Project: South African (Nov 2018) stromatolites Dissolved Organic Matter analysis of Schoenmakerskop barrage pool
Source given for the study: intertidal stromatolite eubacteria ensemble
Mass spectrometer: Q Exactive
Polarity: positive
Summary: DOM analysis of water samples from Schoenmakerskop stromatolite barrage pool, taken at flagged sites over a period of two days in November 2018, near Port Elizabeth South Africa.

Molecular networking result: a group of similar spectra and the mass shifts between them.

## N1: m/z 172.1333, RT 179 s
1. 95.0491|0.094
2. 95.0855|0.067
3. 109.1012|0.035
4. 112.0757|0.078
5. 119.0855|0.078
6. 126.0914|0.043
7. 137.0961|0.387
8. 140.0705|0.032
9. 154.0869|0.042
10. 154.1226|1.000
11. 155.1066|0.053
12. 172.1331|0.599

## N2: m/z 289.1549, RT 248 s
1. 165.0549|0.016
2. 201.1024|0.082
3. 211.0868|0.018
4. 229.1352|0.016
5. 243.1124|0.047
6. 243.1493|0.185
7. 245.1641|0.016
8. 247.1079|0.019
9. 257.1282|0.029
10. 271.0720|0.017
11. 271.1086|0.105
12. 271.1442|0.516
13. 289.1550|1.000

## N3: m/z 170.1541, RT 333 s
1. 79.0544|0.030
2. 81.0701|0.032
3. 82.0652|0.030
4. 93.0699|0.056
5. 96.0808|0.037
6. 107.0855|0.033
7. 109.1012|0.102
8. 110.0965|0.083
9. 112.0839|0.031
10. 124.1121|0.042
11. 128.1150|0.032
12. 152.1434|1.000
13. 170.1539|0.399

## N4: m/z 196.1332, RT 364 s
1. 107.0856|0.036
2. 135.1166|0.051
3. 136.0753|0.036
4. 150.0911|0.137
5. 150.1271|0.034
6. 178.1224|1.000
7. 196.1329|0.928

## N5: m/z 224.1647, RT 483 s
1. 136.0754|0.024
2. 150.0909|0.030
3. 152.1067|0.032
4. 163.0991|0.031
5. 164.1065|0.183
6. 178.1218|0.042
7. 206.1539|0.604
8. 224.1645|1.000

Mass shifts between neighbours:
N3 to N1: +1.9792, +O -CH2
N1 to N5: +52.0314, +C4H4
N4 to N5: +28.0315, +C2H4
N4 to N2: +93.0217, +C5H3NO

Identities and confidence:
N1: [M+H]+ of gabapentin (C9H17NO2); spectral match. NCC1(CC(=O)O)CCCCC1
N3: Composition C10H20NO+; not identified further.
N5: Ion C13H22NO2+, likely [M+H]+ of C13H21NO2; structure open. Confidence 0.93.
N4: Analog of Dimetofrine (CNCC(O)c1cc(OC)c(O)c(OC)c1); mass difference -31.9898, -O2. Formula C11H17NO2, [M+H]+. The scaffold is a hypothesis.
N2: Best ion formula, uncertain: C16H21N2O3+.
